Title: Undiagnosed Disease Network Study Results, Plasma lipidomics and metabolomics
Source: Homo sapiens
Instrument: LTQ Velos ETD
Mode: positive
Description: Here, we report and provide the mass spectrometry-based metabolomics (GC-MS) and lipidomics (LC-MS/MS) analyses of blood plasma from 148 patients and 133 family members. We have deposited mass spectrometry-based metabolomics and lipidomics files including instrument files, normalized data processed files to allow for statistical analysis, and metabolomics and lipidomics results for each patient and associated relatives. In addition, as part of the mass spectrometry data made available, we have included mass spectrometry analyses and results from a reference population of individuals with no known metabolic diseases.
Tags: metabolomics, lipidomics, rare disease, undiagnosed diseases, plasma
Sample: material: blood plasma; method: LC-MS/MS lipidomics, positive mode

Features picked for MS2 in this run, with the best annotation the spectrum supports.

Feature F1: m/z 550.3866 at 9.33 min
104.1071 45 C5H14NO+
184.0738 100 C5H15NO4P+
258.1107 3
367.3219 3
532.3772 12 C28H55NO6P+ (H2O lost)
550.3881 24 precursor
Assignment: Lipid: LPC 20:1 (C28H56NO7P, [M+H]+).

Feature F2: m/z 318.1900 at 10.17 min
95.0853 8 C7H11+
97.0647 39 C6H9O+
99.0440 100 C5H7O2+
101.0597 14 C5H9O2+
109.0650 5 C7H9O+
109.1010 4 C8H13+
111.0441 4
113.0598 12 C6H9O2+
115.0754 38 C6H11O2+
123.0808 7 C8H11O+
125.0597 6 C7H9O2+
127.0757 4 C7H11O2+
137.0966 5 C9H13O+
141.0912 7 C8H13O2+
143.0708 4 C7H11O3+
145.0496 6 C6H9O4+
157.0862 59 C8H13O3+
165.0919 4 C10H13O2+
169.0863 7 C9H13O3+
203.0914 7 C9H15O5+
301.1653 4
318.1906 32 precursor
Assignment: C15H28NO6+; most likely C15H24O6 as [M+NH4]+. No structure assigned.

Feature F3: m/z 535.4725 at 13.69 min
93.0698 6 C7H9+
95.0854 28 C7H11+
97.1011 16 C7H13+
99.0803 1 C6H11O+
107.0855 5 C8H11+
109.1012 32 C8H13+
111.0805 3 C7H11O+
111.1169 9 C8H15+
121.1013 23 C9H13+
123.1170 13 C9H15+
125.1325 2 C9H17+
135.1171 20 C10H15+
137.1328 5 C10H17+
139.1119 2 C9H15O+
149.1328 7 C11H17+
151.1482 2 C11H19+
153.1277 2 C10H17O+
191.1799 13 C14H23+
209.1903 22 C14H25O+
235.2426 2 C17H31+
253.2532 10 C17H33O+
535.4727 100 precursor
Assignment: The ion is C34H63O4+.

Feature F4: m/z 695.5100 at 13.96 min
146.9821 9 C2H5NaO4P+
490.4626 3
512.4446 100
636.4371 87 C34H64NNaO6P+ (C3H9N lost)
695.5109 17 precursor
Assignment: C37H73N2NaO6P+; most likely C37H73N2O6P as [M+Na]+. No structure assigned. Class: Sphingolipids.

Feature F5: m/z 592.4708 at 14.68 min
104.1070 100 C5H14NO+
125.0000 4
184.0737 21 C5H15NO4P+
592.4712 60 precursor
Assignment: Lipid LPC O-24:1 (C32H66NO6P, [M+H]+); chains and positions are not fixed.

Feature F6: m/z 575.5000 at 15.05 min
93.0698 2 C7H9+
95.0854 15 C7H11+
97.1011 4 C7H13+
107.0856 2 C8H11+
109.1013 11 C8H13+
111.1168 2 C8H15+
121.1014 3 C9H13+
123.1170 8 C9H15+
133.1014 2 C10H13+
135.1171 3 C10H15+
137.1328 5 C10H17+
147.1171 2 C11H15+
149.1326 2 C11H17+
151.1485 2 C11H19+
161.1329 2 C12H17+
163.1485 2 C12H19+
175.1484 2 C13H19+
221.2267 2 C16H29+
239.2376 9 C16H31O+
245.2268 3 C18H29+
263.2375 10 C18H31O+
575.5043 100 precursor
Assignment: C37H67O4+; most likely C37H68O5 as [M+H-H2O]+. No structure assigned.

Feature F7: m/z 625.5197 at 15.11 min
91.0541 35 C7H7+
93.0698 27 C7H9+
95.0855 56 C7H11+
97.1011 18 C7H13+
105.0699 30 C8H9+
107.0856 18 C8H11+
109.1013 35 C8H13+
117.0701 20 C9H9+
119.0857 35 C9H11+
121.1014 25 C9H13+
123.1171 16 C9H15+
131.0859 28 C10H11+
133.1014 25 C10H13+
135.1172 20 C10H15+
145.1017 18 C11H13+
147.1173 14 C11H15+
149.1328 11 C11H17+
159.1171 13 C12H15+
203.1798 17 C15H23+
265.2529 14 C18H33O+
339.2899 79 C21H39O3+
625.5198 100 precursor
Assignment: C41H69O4+; most likely C41H70O5 as [M+H-H2O]+. No structure assigned.

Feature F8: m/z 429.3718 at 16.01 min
149.0964 6 C10H13O+
163.1121 19 C11H15O+
165.0913 100 C10H13O2+
175.1120 5 C12H15O+
177.0913 8 C11H13O2+
187.1121 2
191.1070 11 C12H15O2+
201.1277 4
205.1227 14 C13H17O2+
215.1435 2
219.1383 11 C14H19O2+
233.1541 6 C15H21O2+
247.1698 4 C16H23O2+
261.1852 4
275.2008 4
289.2167 4 C19H29O2+
303.2326 5 C20H31O2+
317.2477 3
373.3112 3
401.3422 6 C27H45O2+ (C2H4 lost)
411.3632 4 C29H47O+ (H2O lost)
429.3735 54 precursor
Assignment: The ion is C29H49O2+.

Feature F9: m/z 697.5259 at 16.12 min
146.9820 15 C2H5NaO4P+
474.4676 3
492.4779 3
514.4597 100
638.4528 36 C34H66NNaO6P+ (C3H9N lost)
697.5265 3 precursor
Assignment: Lipid SM 32:1;O2 (C37H75N2O6P, [M+Na]+); chains and positions are not fixed.

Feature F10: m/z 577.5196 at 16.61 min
93.0698 7 C7H9+
95.0854 54 C7H11+
97.1011 24 C7H13+
107.0856 6 C8H11+
109.1013 39 C8H13+
111.1169 11 C8H15+
121.1013 21 C9H13+
123.1170 17 C9H15+
125.1326 3 C9H17+
135.1171 22 C10H15+
137.1328 9 C10H17+
149.1328 11 C11H17+
151.1483 6 C11H19+
153.1277 3 C10H17O+
163.1484 5 C12H19+
165.1640 5 C12H21+
177.1642 2
221.2272 3 C16H29+
239.2375 13 C16H31O+
247.2425 9 C18H31+
265.2529 22 C18H33O+
577.5198 100 precursor
Assignment: The ion is C37H69O4+.

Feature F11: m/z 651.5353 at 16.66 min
91.0541 40 C7H7+
93.0698 29 C7H9+
95.0854 45 C7H11+
97.1011 16 C7H13+
105.0699 26 C8H9+
107.0856 17 C8H11+
109.1013 29 C8H13+
117.0701 28 C9H9+
119.0857 28 C9H11+
121.1013 13 C9H13+
123.1170 14 C9H15+
129.0700 13 C10H9+
131.0858 37 C10H11+
133.1015 17 C10H13+
143.0857 13 C11H11+
145.1015 24 C11H13+
147.1171 10 C11H15+
157.1017 10 C12H13+
159.1171 16 C12H15+
173.1328 10 C13H17+
341.3062 16 C21H41O3+
651.5356 100 precursor
Assignment: C43H71O4+; most likely C43H72O5 as [M+H-H2O]+. No structure assigned. Class: Glycerolipids.

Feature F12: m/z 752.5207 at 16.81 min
146.9821 100 C2H5NaO4P+
211.2061 2
413.2068 2
465.2388 7 C23H39NaO6P+
547.4735 50 C35H63O4+
548.4763 7
569.4553 99
570.4584 14
693.4482 28 C37H67NaO8P+ (C3H9N lost)
694.4526 5
752.5213 11 precursor
Assignment: C40H76NNaO8P+; most likely C40H76NO8P as [M+Na]+. No structure assigned.

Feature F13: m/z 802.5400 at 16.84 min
146.9822 26 C2H5NaO4P+
184.0738 2
311.2587 4
489.2387 3
597.4890 13
619.4711 100
620.4745 2
743.4634 32 C41H69NaO8P+ (C3H9N lost)
802.5381 12 precursor
Assignment: C44H78NNaO8P+; most likely C44H78NO8P as [M+Na]+. No structure assigned.

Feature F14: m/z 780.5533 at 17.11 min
184.0746 100
595.5772 2
596.5759 11 C41H74NO+
597.5742 4
719.8021 12
720.6113 98
721.5677 33
Assignment: Level 3: PC 36:5 | C44H78NO8P | [M+H]+.

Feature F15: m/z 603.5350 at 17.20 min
93.0698 12 C7H9+
95.0854 62 C7H11+
97.1010 19 C7H13+
107.0856 9 C8H11+
109.1012 43 C8H13+
111.1169 9 C8H15+
119.0856 7 C9H11+
121.1013 12 C9H13+
123.1170 29 C9H15+
133.1013 10 C10H13+
135.1171 11 C10H15+
137.1328 15 C10H17+
147.1172 8 C11H15+
149.1328 7 C11H17+
151.1484 5 C11H19+
161.1328 9 C12H17+
163.1485 6 C12H19+
175.1485 8 C13H19+
245.2269 6 C18H29+
263.2375 19 C18H31O+
267.2686 8 C18H35O+
603.5354 100 precursor
Assignment: C39H71O4+; most likely C39H72O5 as [M+H-H2O]+. No structure assigned.

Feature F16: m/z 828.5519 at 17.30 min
146.9821 58 C2H5NaO4P+
184.0739 3
337.2746 9 C21H37O3+
465.2388 3
489.2386 5
623.5052 15 C41H67O4+
624.5091 4
645.4866 100
646.4907 23
769.4804 10 C43H71NaO8P+ (C3H9N lost)
770.4838 3
828.5546 2 precursor
Assignment: C46H80NNaO8P+; most likely C46H80NO8P as [M+Na]+. No structure assigned.

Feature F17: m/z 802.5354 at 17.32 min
146.9820 45 C2H5NaO4P+
313.2743 8 C19H37O3+
487.2228 5 C25H37NaO6P+
597.4886 16
619.4708 100
743.4631 12 C41H69NaO8P+ (C3H9N lost)
802.5374 3 precursor
Assignment: C44H78NNaO8P+; most likely C44H78NO8P as [M+Na]+. No structure assigned. Class: Glycerophospholipids.

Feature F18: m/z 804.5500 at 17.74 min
146.9821 49 C2H5NaO4P+
184.0737 5
465.2384 3
599.5048 27 C39H67O4+
621.4866 100
745.4796 38 C41H71NaO8P+ (C3H9N lost)
804.5526 20 precursor
Assignment: C44H80NNaO8P+; most likely C44H80NO8P as [M+Na]+. No structure assigned.

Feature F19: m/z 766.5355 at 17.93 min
146.9820 90 C2H5NaO4P+
184.0737 6
465.2381 7 C23H39NaO6P+
561.4889 49 C36H65O4+
583.4707 100
584.4745 2
707.4638 29 C38H69NaO8P+ (C3H9N lost)
766.5359 10 precursor
Assignment: C41H78NNaO8P+; most likely C41H78NO8P as [M+Na]+. No structure assigned.

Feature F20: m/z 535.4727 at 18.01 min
93.0698 5 C7H9+
95.0854 31 C7H11+
97.1010 18 C7H13+
99.0803 1 C6H11O+
107.0855 6 C8H11+
109.1012 33 C8H13+
111.0806 2 C7H11O+
111.1168 9 C8H15+
121.1013 24 C9H13+
123.1169 14 C9H15+
125.0962 1
125.1326 1
135.1170 20 C10H15+
137.1327 5 C10H17+
149.1327 7 C11H17+
151.1484 2 C11H19+
153.1277 2 C10H17O+
191.1798 12 C14H23+
209.1902 23 C14H25O+
235.2425 2 C17H31+
253.2531 9 C17H33O+
535.4725 100 precursor
Assignment: The ion is C34H63O4+. Class: Glycerolipids.

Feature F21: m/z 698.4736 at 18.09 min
95.0854 2
109.1013 2
120.9662 51
145.9980 4 C2H6NNaO3P+
164.0086 85 C2H8NNaO4P+
209.1902 4 C14H25O+
253.2531 2
385.1756 9 C17H31NaO6P+
429.2380 4 C20H39NaO6P+
447.2493 4
535.4727 100
557.4545 83 C34H62NaO4+
575.4658 3
655.4326 18 C34H65NaO8P+ (C2H5N lost)
698.4754 3 precursor
Assignment: C36H70NNaO8P+; most likely C36H70NO8P as [M+Na]+. No structure assigned. Class: Glycerophospholipids.

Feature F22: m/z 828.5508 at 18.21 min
146.9820 34 C2H5NaO4P+
441.2380 2
513.2387 4 C27H39NaO6P+
623.5048 19
645.4861 100
769.4797 15 C43H71NaO8P+ (C3H9N lost)
828.5542 3 precursor
Assignment: C46H80NNaO8P+; most likely C46H80NO8P as [M+Na]+. No structure assigned. Class: Glycerophospholipids.

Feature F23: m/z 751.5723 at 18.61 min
146.9821 11 C2H5NaO4P+
528.5147 3
546.5261 3
568.5075 100
569.5099 3
692.4998 39 C38H72NNaO6P+ (C3H9N lost)
751.5744 4 precursor
Assignment: Lipid SM 36:2;O2 (C41H81N2O6P, [M+Na]+); chains and positions are not fixed.

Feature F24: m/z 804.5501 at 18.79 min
146.9821 38 C2H5NaO4P+
184.0737 2
313.2745 7 C19H37O3+
489.2379 4 C25H39NaO6P+
599.5048 16
621.4865 100
745.4796 17 C41H71NaO8P+ (C3H9N lost)
804.5522 5 precursor
Assignment: C44H80NNaO8P+; most likely C44H80NO8P as [M+Na]+. No structure assigned.

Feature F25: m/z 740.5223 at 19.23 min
91.0541 9 C7H7+
93.0697 6 C7H9+
95.0854 15 C7H11+
105.0698 8 C8H9+
107.0856 5 C8H11+
109.1012 10 C8H13+
117.0700 4 C9H9+
119.0857 13 C9H11+
121.1013 5 C9H13+
123.1170 6 C9H15+
131.0858 5 C10H11+
133.1014 10 C10H13+
147.1172 5 C11H15+
184.0737 4
203.1798 16 C15H23+
239.2373 10 C16H31O+
269.2269 5 C20H29+
313.2744 100 C19H37O3+
330.2798 10 C22H36NO+
361.2745 4
367.2850 8 C22H39O4+
599.5045 95 C39H67O4+
Assignment: PE 36:4, C41H74NO8P, [M+H]+; phosphatidylethanolamine by its class-specific fragments.
